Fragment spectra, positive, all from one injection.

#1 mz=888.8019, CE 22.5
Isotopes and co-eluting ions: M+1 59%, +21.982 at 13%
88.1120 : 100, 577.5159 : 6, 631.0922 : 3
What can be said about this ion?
Composition C56H106NO6+; not identified further. Class: Glycerolipids. Estimated probability 0.92. RT = 13.6 min.
Fragment ions: 577.5159: C37H69O4+

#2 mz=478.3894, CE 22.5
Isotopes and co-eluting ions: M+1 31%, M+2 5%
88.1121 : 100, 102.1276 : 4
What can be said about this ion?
Composition C29H52NO4+; not identified further. Estimated probability 0.97. RT = 13.7 min.
Fragment ions: 88.1121: C5H14N+

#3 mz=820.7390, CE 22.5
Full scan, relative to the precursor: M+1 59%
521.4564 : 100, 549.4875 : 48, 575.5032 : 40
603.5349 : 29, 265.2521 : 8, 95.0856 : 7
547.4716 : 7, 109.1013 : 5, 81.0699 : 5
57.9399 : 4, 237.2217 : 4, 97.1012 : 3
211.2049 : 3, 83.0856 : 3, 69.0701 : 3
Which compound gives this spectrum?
Lipid: TG 48:2 (C51H94O6, [M+NH4]+). RT = 13.8 min.
Fragment ions: 603.5349: C39H71O4+; 575.5032: C37H67O4+; 549.4875: C35H65O4+; 547.4716: C35H63O4+; 521.4564: C33H61O4+; 265.2521: C18H33O+; 237.2217: C16H29O+; 109.1013: C8H13+; 95.0856: C7H11+; 81.0699: C6H9+

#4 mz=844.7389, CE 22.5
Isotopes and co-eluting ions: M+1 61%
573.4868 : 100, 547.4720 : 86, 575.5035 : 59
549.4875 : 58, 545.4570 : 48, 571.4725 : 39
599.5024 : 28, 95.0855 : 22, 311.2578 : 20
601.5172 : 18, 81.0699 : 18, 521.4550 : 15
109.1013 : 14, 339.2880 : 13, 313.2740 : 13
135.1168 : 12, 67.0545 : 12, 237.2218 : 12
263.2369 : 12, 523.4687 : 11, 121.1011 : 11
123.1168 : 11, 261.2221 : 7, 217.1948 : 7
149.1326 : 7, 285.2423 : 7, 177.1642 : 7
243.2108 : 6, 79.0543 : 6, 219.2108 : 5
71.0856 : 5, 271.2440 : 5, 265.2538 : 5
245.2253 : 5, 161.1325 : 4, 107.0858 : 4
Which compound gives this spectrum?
Lipid: TG 50:4 (C53H94O6, [M+NH4]+). RT = 13.6 min.
Fragment ions: 601.5172: C39H69O4+; 599.5024: C39H67O4+; 575.5035: C37H67O4+; 573.4868: C37H65O4+; 571.4725: C37H63O4+; 549.4875: C35H65O4+; 547.4720: C35H63O4+; 545.4570: C35H61O4+; 521.4550: C33H61O4+; 339.2880: C21H39O3+; 313.2740: C19H37O3+; 311.2578: C19H35O3+; 285.2423: C17H33O3+; 265.2538: C18H33O+; 263.2369: C18H31O+; 261.2221: C18H29O+; 245.2253: C18H29+; 243.2108: C18H27+; 237.2218: C16H29O+; 219.2108: C16H27+; 217.1948: C16H25+; 177.1642: C13H21+; 161.1325: C12H17+; 149.1326: C11H17+; 135.1168: C10H15+; 123.1168: C9H15+; 121.1011: C9H13+; 109.1013: C8H13+; 107.0858: C8H11+; 95.0855: C7H11+; 81.0699: C6H9+; 79.0543: C6H7+; 71.0856: C5H11+; 67.0545: C5H7+

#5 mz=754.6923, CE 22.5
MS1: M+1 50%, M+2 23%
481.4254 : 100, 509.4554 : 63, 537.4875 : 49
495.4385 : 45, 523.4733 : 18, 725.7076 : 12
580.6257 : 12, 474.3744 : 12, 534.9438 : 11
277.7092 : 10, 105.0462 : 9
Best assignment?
Level 3: TG 43:0 | C46H88O6 | [M+NH4]+. RT = 13.6 min.
Fragment ions: 537.4875: C34H65O4+; 523.4733: C33H63O4+; 509.4554: C32H61O4+; 495.4385: C31H59O4+; 481.4254: C30H57O4+

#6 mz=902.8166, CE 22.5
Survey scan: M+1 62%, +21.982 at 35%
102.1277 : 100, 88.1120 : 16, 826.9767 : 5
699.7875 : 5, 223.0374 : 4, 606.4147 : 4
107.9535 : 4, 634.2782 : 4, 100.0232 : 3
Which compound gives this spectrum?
Composition C57H108NO6+; not identified further. Class: Glycerolipids. Estimated probability 0.99. RT = 13.5 min

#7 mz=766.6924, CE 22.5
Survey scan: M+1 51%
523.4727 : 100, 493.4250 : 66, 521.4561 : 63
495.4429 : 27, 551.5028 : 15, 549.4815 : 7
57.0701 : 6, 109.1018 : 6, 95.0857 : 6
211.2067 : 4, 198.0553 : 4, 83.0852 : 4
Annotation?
triacylglycerol; TG 44:1; C47H88O6; [M+NH4]+. RT = 13.5 min.
Fragment ions: 551.5028: C35H67O4+; 523.4727: C33H63O4+; 521.4561: C33H61O4+; 495.4429: C31H59O4+; 493.4250: C31H57O4+; 109.1018: C8H13+; 95.0857: C7H11+; 57.0701: C4H9+

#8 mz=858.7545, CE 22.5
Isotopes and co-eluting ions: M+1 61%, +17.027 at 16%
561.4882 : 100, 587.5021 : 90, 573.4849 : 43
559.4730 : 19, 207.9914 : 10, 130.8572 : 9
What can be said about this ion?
[M+NH4]+ of TG 51:4, C54H96O6 (rule-based lipid annotation). RT = 13.7 min.
Fragment ions: 587.5021: C38H67O4+; 573.4849: C37H65O4+; 561.4882: C36H65O4+; 559.4730: C36H63O4+

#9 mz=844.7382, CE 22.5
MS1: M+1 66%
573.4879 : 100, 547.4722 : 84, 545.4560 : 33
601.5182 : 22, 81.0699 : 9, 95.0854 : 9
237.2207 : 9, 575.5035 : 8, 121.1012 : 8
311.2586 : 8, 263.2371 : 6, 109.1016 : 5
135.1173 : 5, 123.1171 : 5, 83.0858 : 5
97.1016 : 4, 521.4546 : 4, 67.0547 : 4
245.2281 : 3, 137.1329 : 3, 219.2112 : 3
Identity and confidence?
[M+NH4]+ of TG 50:4, C53H94O6 (rule-based lipid annotation). RT = 13.5 min.
Fragment ions: 601.5182: C39H69O4+; 575.5035: C37H67O4+; 573.4879: C37H65O4+; 547.4722: C35H63O4+; 545.4560: C35H61O4+; 521.4546: C33H61O4+; 311.2586: C19H35O3+; 263.2371: C18H31O+; 237.2207: C16H29O+; 135.1173: C10H15+; 123.1171: C9H15+; 121.1012: C9H13+; 109.1016: C8H13+; 97.1016: C7H13+; 95.0854: C7H11+; 83.0858: C6H11+; 81.0699: C6H9+

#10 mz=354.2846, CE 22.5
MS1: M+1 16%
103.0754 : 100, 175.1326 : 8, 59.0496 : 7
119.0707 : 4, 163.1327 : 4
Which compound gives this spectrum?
Likely formula C17H36O6 ([M+NH4]+, ion C17H40NO6+). Class: Organooxygen compounds. Estimated probability 0.94. RT = 13.8 min.
Fragment ions: 175.1326: C9H19O3+; 119.0707: C5H11O3+; 103.0754: C5H11O2+; 59.0496: C3H7O+
Possible structures for C17H36O6 [M+NH4]+ (probability): CCCCOCCOCCOCOCCOCCOCCCC: 24%; none of these: 76%

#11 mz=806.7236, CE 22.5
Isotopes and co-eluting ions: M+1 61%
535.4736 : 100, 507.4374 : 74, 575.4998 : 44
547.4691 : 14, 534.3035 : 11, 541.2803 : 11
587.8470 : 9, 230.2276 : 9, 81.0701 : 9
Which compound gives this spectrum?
Lipid: TG 47:2 (C50H92O6, [M+NH4]+). Sum composition; the individual chains are not resolved. RT = 13.5 min.
Fragment ions: 575.4998: C37H67O4+; 547.4691: C35H63O4+; 535.4736: C34H63O4+; 81.0701: C6H9+

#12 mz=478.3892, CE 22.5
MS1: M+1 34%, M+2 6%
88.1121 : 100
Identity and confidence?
Composition C29H52NO4+; not identified further. Estimated probability 0.97. RT = 13.5 min.
Fragment ions: 88.1121: C5H14N+

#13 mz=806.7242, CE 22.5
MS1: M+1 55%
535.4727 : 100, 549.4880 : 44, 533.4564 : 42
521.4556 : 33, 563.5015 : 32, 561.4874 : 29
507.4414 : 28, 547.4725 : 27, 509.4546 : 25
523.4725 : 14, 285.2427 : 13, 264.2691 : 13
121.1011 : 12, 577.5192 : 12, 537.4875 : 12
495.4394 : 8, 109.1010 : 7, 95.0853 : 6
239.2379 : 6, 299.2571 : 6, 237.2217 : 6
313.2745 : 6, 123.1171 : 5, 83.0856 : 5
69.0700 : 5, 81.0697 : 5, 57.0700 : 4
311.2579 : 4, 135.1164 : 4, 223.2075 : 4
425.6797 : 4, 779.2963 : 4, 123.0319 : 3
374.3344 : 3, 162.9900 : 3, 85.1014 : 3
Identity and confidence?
Lipid: TG 47:2 (C50H92O6, [M+NH4]+). RT = 13.7 min.
Fragment ions: 577.5192: C37H69O4+; 563.5015: C36H67O4+; 561.4874: C36H65O4+; 549.4880: C35H65O4+; 547.4725: C35H63O4+; 537.4875: C34H65O4+; 535.4727: C34H63O4+; 533.4564: C34H61O4+; 523.4725: C33H63O4+; 521.4556: C33H61O4+; 509.4546: C32H61O4+; 507.4414: C32H59O4+; 495.4394: C31H59O4+; 313.2745: C19H37O3+; 311.2579: C19H35O3+; 299.2571: C18H35O3+; 285.2427: C17H33O3+; 264.2691: C18H34N+; 239.2379: C16H31O+; 237.2217: C16H29O+; 135.1164: C10H15+; 123.1171: C9H15+; 121.1011: C9H13+; 109.1010: C8H13+; 95.0853: C7H11+; 83.0856: C6H11+; 81.0697: C6H9+; 69.0700: C5H9+; 57.0700: C4H9+

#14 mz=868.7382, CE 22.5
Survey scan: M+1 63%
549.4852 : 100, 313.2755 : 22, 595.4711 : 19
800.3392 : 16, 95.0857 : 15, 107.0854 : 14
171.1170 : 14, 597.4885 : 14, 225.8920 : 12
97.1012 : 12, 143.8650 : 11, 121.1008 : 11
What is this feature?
[M+NH4]+ of TG 52:6, C55H94O6 (rule-based lipid annotation). RT = 13.4 min.
Fragment ions: 597.4885: C39H65O4+; 595.4711: C39H63O4+; 549.4852: C35H65O4+; 313.2755: C19H37O3+; 171.1170: C13H15+; 121.1008: C9H13+; 107.0854: C8H11+; 97.1012: C7H13+; 95.0857: C7H11+

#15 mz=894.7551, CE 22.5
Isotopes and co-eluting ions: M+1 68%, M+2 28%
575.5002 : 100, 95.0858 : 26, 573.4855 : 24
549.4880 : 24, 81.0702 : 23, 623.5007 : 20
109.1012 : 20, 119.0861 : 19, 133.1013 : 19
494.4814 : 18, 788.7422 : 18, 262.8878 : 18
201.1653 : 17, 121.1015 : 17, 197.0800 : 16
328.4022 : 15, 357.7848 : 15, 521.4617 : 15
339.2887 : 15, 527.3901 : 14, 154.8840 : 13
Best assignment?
Likely formula C57H96O6 ([M+NH4]+, ion C57H100NO6+). Class: Glycerolipids. Estimated probability 1.00. RT = 13.5 min.
Fragment ions: 788.7422: C55H96O2+•; 623.5007: C41H67O4+; 575.5002: C37H67O4+; 573.4855: C37H65O4+; 549.4880: C35H65O4+; 521.4617: C36H59NO+•; 339.2887: C21H39O3+; 197.0800: C10H13O4+; 133.1013: C10H13+; 121.1015: C9H13+; 119.0861: C9H11+; 109.1012: C8H13+; 95.0858: C7H11+; 81.0702: C6H9+

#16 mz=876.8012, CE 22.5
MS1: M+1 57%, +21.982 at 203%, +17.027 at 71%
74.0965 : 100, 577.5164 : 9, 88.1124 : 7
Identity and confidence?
Composition C55H106NO6+; not identified further. Class: Glycerolipids. Estimated probability 0.93. RT = 13.8 min.
Fragment ions: 577.5164: C37H69O4+

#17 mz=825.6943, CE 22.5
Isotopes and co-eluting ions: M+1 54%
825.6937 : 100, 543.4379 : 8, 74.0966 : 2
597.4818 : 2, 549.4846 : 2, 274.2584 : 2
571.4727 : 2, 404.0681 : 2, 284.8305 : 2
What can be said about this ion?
Best ion formula, uncertain: C51H94NaO6+. RT = 13.8 min.
Fragment ions: 825.6937: precursor; 597.4818: C37H66NaO4+

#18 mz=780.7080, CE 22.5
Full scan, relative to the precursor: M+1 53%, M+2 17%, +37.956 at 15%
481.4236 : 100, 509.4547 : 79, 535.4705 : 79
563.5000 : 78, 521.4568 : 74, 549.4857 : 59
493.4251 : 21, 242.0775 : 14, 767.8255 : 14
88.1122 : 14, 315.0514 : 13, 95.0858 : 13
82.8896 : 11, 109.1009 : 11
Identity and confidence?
Composition C48H94NO6+; not identified further. Class: Glycerolipids. Estimated probability 1.00. RT = 13.4 min.
Fragment ions: 563.5000: C36H67O4+; 549.4857: C35H65O4+; 535.4705: C34H63O4+; 521.4568: C33H61O4+; 509.4547: C32H61O4+; 493.4251: C31H57O4+; 481.4236: C30H57O4+; 109.1009: C8H13+; 95.0858: C7H11+

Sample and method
Species: Homo sapiens
Mass spectrometer: Thermo Q Exactive Orbitrap
Strain: HepG2
Treatment: desaturase inhibitor
Time: 24 h
Material: HepG2 cells
Method: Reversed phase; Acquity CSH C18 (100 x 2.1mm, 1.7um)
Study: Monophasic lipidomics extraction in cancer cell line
